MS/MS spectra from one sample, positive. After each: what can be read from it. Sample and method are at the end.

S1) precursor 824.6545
mz=184.072 h=100 label=C5H15NO4P+ | mz=246.045 h=4 | mz=305.350 h=5 | mz=314.666 h=5 | mz=363.152 h=5 | mz=395.013 h=4 | mz=470.484 h=9 | mz=484.117 h=5 | mz=578.496 h=7 | mz=628.417 h=8 | mz=628.482 h=5 | mz=726.845 h=11 | mz=821.598 h=5 | mz=824.653 h=10 label=C48H91NO7P+ (precursor)
Annotation: [M+H]+ of PC O-40:4, C48H90NO7P (rule-based lipid annotation). Only the total of carbons and double bonds is known. Retention time: 6.7 min.

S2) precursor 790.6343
mz=184.073 h=100 label=C5H15NO4P+ | mz=185.074 h=9 | mz=186.077 h=13 | mz=790.632 h=22 label=C44H89NO8P+ (precursor)
Annotation: [M+H]+ of PC 36:0, C44H88NO8P (rule-based lipid annotation). Sum composition; the individual chains are not resolved. Retention time: 6.7 min.

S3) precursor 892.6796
mz=184.071 h=100 label=C9H12O4+• | mz=184.129 h=22 | mz=294.693 h=7 | mz=341.830 h=7 | mz=366.879 h=17 | mz=423.360 h=8 label=C30H47O+ | mz=436.125 h=7 | mz=475.355 h=7 | mz=501.554 h=6 | mz=551.061 h=10 | mz=583.107 h=6 | mz=644.863 h=7 | mz=825.940 h=11 | mz=892.670 h=24 label=C52H95NO8P+ (precursor)
Annotation: Lipid: PC 44:5 (C52H94NO8P, [M+H]+). Only the total of carbons and double bonds is known. Retention time: 6.9 min.

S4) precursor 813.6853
mz=115.889 h=3 | mz=136.020 h=4 | mz=154.172 h=4 | mz=184.073 h=100 label=C5H15NO4P+ | mz=184.127 h=13 | mz=184.224 h=7 | mz=279.214 h=10 | mz=419.198 h=3 | mz=568.388 h=4 | mz=580.989 h=3 | mz=657.610 h=3 | mz=658.126 h=8 | mz=667.457 h=3
Annotation: sphingomyelin; SM 42:2;O2; C47H93N2O6P; [M+H]+. Retention time: 7.1 min.

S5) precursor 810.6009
mz=137.079 h=10 | mz=184.072 h=100 label=C5H15NO4P+ | mz=184.106 h=18 | mz=213.065 h=10 | mz=261.848 h=10 | mz=278.734 h=12 | mz=292.322 h=11 | mz=328.683 h=10 | mz=515.070 h=14 | mz=554.587 h=22 label=C36H76NO2+ | mz=563.359 h=16 | mz=605.547 h=16 label=C39H73O4+ | mz=677.978 h=35 | mz=810.608 h=60
Annotation: PC 38:4, C46H84NO8P, [M+H]+; phosphatidylcholine by its class-specific fragments. Sum composition; the individual chains are not resolved. Retention time: 7.2 min.

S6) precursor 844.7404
mz=69.072 h=6 | mz=69.088 h=7 | mz=126.085 h=6 | mz=135.121 h=6 | mz=339.280 h=6 | mz=341.316 h=7 | mz=519.442 h=9 | mz=545.458 h=11 | mz=547.468 h=64 | mz=548.467 h=11 label=C34H62NO4+ | mz=573.485 h=100 label=C37H65O4+ | mz=573.648 h=8 | mz=599.500 h=18 label=C39H67O4+ | mz=828.709 h=7
Annotation: triacylglycerol; TG 50:4; C53H94O6; [M+NH4]+. Sum composition; the individual chains are not resolved. Retention time: 9.6 min.

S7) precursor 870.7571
mz=95.079 h=12 | mz=163.108 h=11 | mz=243.212 h=14 | mz=263.231 h=12 | mz=339.290 h=12 label=C24H37N+• | mz=547.451 h=11 | mz=571.480 h=16 | mz=573.487 h=73 label=C37H65O4+ | mz=575.501 h=100 label=C37H67O4+ | mz=577.513 h=11 | mz=597.486 h=58 label=C39H65O4+ | mz=599.499 h=61 | mz=601.512 h=10 | mz=870.757 h=19 label=C55H100NO6+ (precursor)
Annotation: [M+NH4]+ of TG 52:5, C55H96O6 (rule-based lipid annotation). Sum composition; the individual chains are not resolved. Retention time: 9.8 min.

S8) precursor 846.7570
mz=95.082 h=7 | mz=107.086 h=4 | mz=319.268 h=4 | mz=547.473 h=59 | mz=548.471 h=8 | mz=549.490 h=44 | mz=549.632 h=4 | mz=550.495 h=6 | mz=573.483 h=36 | mz=573.625 h=4 | mz=575.505 h=100 | mz=577.494 h=4 | mz=601.520 h=13 label=C39H69O4+ | mz=846.757 h=5 label=C53H100NO6+ (precursor)
Annotation: Level 3: TG 50:3 | C53H96O6 | [M+NH4]+. Retention time: 10.0 min.

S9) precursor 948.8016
mz=141.128 h=12 | mz=175.149 h=11 | mz=203.181 h=13 | mz=217.158 h=13 label=C15H21O+ | mz=287.233 h=23 | mz=601.518 h=100 label=C39H69O4+ | mz=603.532 h=14 label=C39H71O4+ | mz=625.518 h=11 label=C41H69O4+ | mz=627.535 h=49 | mz=649.518 h=32 label=C43H69O4+ | mz=649.591 h=15 label=C45H77O2+ | mz=675.541 h=11 label=C41H73NO6+• | mz=931.778 h=23 | mz=948.796 h=25 label=C61H106NO6+ (precursor)
Annotation: Ion formula C61H106NO6+; adduct and structure open. Likely class: Glycerolipids. Estimated probability 1.00. Retention time: 10.2 min.

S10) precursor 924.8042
mz=119.082 h=10 | mz=121.102 h=9 label=C9H13+ | mz=155.173 h=8 | mz=203.171 h=9 | mz=217.195 h=14 label=C16H25+ | mz=313.270 h=16 | mz=315.266 h=20 | mz=575.503 h=100 label=C37H67O4+ | mz=601.514 h=16 | mz=625.521 h=13 | mz=627.536 h=51 | mz=651.525 h=48 | mz=907.772 h=34 label=C59H103O6+ (NH3 lost) | mz=924.811 h=26
Annotation: triacylglycerol; TG 56:6; C59H102O6; [M+NH4]+. Only the total of carbons and double bonds is known. Retention time: 10.3 min.

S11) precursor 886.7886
mz=57.070 h=8 label=C4H9+ | mz=319.262 h=8 label=C21H35O2+ | mz=546.442 h=15 | mz=576.483 h=8 | mz=587.499 h=80 | mz=589.519 h=100 label=C38H69O4+ | mz=590.523 h=10 | mz=591.523 h=18 | mz=591.605 h=10 label=C40H79O2+ | mz=599.503 h=24 label=C39H67O4+ | mz=601.518 h=81 label=C39H69O4+ | mz=709.988 h=12 | mz=869.735 h=9 | mz=876.845 h=8
Annotation: [M+NH4]+ of TG 53:4, C56H100O6 (rule-based lipid annotation). Only the total of carbons and double bonds is known. Retention time: 10.4 min.

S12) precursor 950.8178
mz=67.050 h=15 | mz=81.071 h=13 | mz=83.046 h=9 | mz=95.079 h=12 | mz=313.240 h=12 label=C21H31NO+• | mz=315.263 h=11 | mz=575.485 h=14 | mz=603.534 h=100 label=C39H71O4+ | mz=629.567 h=12 label=C38H77O6+ | mz=630.539 h=10 | mz=651.529 h=33 | mz=651.603 h=11 label=C45H79O2+ | mz=838.591 h=17 | mz=950.824 h=23 label=C61H108NO6+ (precursor)
Annotation: [M+NH4]+ of TG 58:7, C61H104O6 (rule-based lipid annotation). Sum composition; the individual chains are not resolved. Retention time: 10.5 min.

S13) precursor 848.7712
mz=85.102 h=5 | mz=263.234 h=7 | mz=549.483 h=29 | mz=549.628 h=4 | mz=551.504 h=44 | mz=575.505 h=100 | mz=576.516 h=12 label=C33H70NO6+ | mz=577.510 h=21 | mz=603.539 h=4 | mz=848.775 h=4 label=C53H102NO6+ (precursor)
Annotation: triacylglycerol; TG 50:2; C53H98O6; [M+NH4]+. Retention time: 10.6 min.

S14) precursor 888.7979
mz=57.080 h=6 | mz=59.056 h=11 | mz=79.049 h=13 | mz=83.086 h=8 | mz=123.114 h=7 | mz=177.153 h=16 | mz=265.254 h=26 | mz=589.514 h=100 | mz=590.984 h=10 | mz=591.527 h=33 | mz=601.512 h=45 | mz=603.532 h=63 label=C39H71O4+ | mz=604.534 h=20 | mz=615.524 h=14
Annotation: triacylglycerol; TG 53:3; C56H102O6; [M+NH4]+. Retention time: 10.7 min.

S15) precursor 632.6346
mz=236.800 h=4 | mz=252.274 h=23 | mz=264.269 h=100 label=C18H34N+ | mz=265.285 h=9 | mz=282.277 h=43 | mz=352.273 h=4 | mz=355.656 h=5 | mz=355.722 h=5 | mz=376.099 h=5 | mz=448.943 h=7 | mz=589.118 h=5 | mz=614.654 h=7 | mz=627.548 h=8 | mz=632.641 h=15
Annotation: Lipid: Cer 18:1;O2/24:0 (C42H83NO3, [M+H-H2O]+). Double-bond positions are not determined. Retention time: 11.0 min.

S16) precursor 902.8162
mz=109.101 h=4 label=C8H13+ | mz=123.120 h=6 | mz=263.238 h=4 | mz=339.283 h=5 | mz=413.327 h=5 | mz=577.516 h=10 label=C37H69O4+ | mz=601.528 h=30 | mz=603.534 h=100 label=C39H71O4+ | mz=603.678 h=7 label=C43H87+ | mz=603.760 h=5 | mz=604.544 h=4 | mz=605.555 h=23 | mz=629.541 h=9 | mz=902.807 h=12 label=C57H108NO6+ (precursor)
Annotation: Level 3: TG 54:3 | C57H104O6 | [M+NH4]+. Sum composition; the individual chains are not resolved. Retention time: 11.0 min.

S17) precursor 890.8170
mz=327.294 h=13 | mz=409.077 h=8 | mz=409.324 h=10 | mz=440.730 h=8 | mz=476.181 h=10 | mz=508.467 h=14 | mz=536.354 h=7 | mz=536.747 h=7 | mz=563.506 h=7 | mz=577.514 h=16 | mz=591.530 h=100 | mz=591.621 h=12 | mz=603.535 h=38 label=C39H71O4+ | mz=617.535 h=11 label=C39H71NO4+•
Annotation: [M+NH4]+ of TG 53:2, C56H104O6 (rule-based lipid annotation). Retention time: 11.0 min.

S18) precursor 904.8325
mz=95.084 h=5 | mz=109.096 h=5 | mz=265.254 h=3 | mz=309.185 h=4 | mz=341.315 h=4 | mz=575.520 h=3 | mz=577.513 h=42 | mz=603.530 h=49 | mz=604.535 h=13 | mz=605.546 h=100 | mz=606.556 h=8 | mz=631.562 h=34 label=C41H75O4+ | mz=716.523 h=3 | mz=904.836 h=8 label=C57H110NO6+ (precursor)
Annotation: triacylglycerol; TG 54:2; C57H106O6; [M+NH4]+. Only the total of carbons and double bonds is known. Retention time: 11.2 min.

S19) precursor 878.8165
mz=57.068 h=5 | mz=69.067 h=10 | mz=81.066 h=6 | mz=135.117 h=4 label=C10H15+ | mz=137.135 h=6 | mz=247.236 h=6 | mz=551.486 h=9 | mz=577.517 h=84 label=C37H69O4+ | mz=578.520 h=12 | mz=579.533 h=47 label=C37H71O4+ | mz=579.668 h=4 | mz=605.549 h=100 label=C39H73O4+ | mz=605.730 h=4 | mz=606.529 h=7
Annotation: Lipid: TG 52:1 (C55H104O6, [M+NH4]+). Only the total of carbons and double bonds is known. Retention time: 11.3 min.

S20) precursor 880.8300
mz=81.065 h=9 | mz=95.087 h=8 | mz=137.127 h=7 | mz=142.867 h=4 | mz=267.250 h=6 | mz=577.500 h=6 | mz=579.534 h=100 label=C37H71O4+ | mz=579.646 h=10 | mz=581.541 h=5 | mz=598.502 h=5 label=C35H68NO6+ | mz=607.562 h=68 | mz=607.746 h=4 | mz=608.578 h=8 | mz=608.861 h=6
Annotation: [M+NH4]+ of TG 52:0, C55H106O6 (rule-based lipid annotation). Only the total of carbons and double bonds is known. Retention time: 11.5 min.

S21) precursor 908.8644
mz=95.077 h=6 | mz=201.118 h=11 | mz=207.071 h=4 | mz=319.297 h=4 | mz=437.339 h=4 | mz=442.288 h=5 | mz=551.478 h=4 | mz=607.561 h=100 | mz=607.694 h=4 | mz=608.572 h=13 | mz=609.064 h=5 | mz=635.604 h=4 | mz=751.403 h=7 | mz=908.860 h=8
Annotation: Lipid: TG 54:0 (C57H110O6, [M+NH4]+). Only the total of carbons and double bonds is known. Retention time: 11.8 min.

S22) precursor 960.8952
mz=81.078 h=19 | mz=104.009 h=11 | mz=405.314 h=23 label=C29H41O+ | mz=441.841 h=11 | mz=451.650 h=10 | mz=540.394 h=15 | mz=571.611 h=10 | mz=577.518 h=48 label=C37H69O4+ | mz=661.613 h=100 label=C43H81O4+ | mz=661.713 h=13 | mz=684.888 h=11 | mz=687.634 h=55 | mz=925.762 h=10 | mz=948.692 h=14
Annotation: Ion formula C61H118NO6+; adduct and structure open. Likely class: Glycerolipids. Estimated probability 0.99. Retention time: 11.8 min.

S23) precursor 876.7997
mz=45.050 h=10 | mz=259.749 h=8 | mz=264.330 h=6 | mz=265.050 h=11 | mz=450.704 h=4 | mz=576.511 h=9 | mz=577.520 h=100 | mz=577.740 h=6 | mz=578.530 h=17 | mz=590.424 h=6 | mz=602.489 h=5 | mz=603.531 h=35 label=C39H71O4+ | mz=743.489 h=7 | mz=858.769 h=5
Annotation: [M+NH4]+ of TG 52:2, C55H102O6 (rule-based lipid annotation). Only the total of carbons and double bonds is known. Retention time: 12.4 min.

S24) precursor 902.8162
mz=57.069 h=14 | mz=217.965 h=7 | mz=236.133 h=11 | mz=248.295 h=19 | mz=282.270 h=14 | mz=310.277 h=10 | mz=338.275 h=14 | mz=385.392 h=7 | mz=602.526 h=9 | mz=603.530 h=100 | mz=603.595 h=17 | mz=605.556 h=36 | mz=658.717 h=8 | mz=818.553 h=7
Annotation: Lipid: TG 54:3 (C57H104O6, [M+NH4]+). Retention time: 12.5 min.

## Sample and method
Organism or sample type: Rattus norvegicus
Study design: Rats were fed diets differing in starch type (control amylopectin starch, high-amylose resistant starch, whole grain waxy flour, whole grain high-amylose flour). Plasma metabolites, especially indoles and bile salts that gut microbiota may modify, were profiled by mass spectrometry.
Method: lipidomics CSH MS/MS positive
Treatment: control diet (Amioca starch, no resistant starch)
Material: plasma
Group: pooled sample per diet group
Project: Metabolomics Workbench ST000343 - GNPS - Modification of metabolites by gut microbiota in response to diet
Keywords: Metabolomics Workbench, ST000343, Case-Control (3 groups)
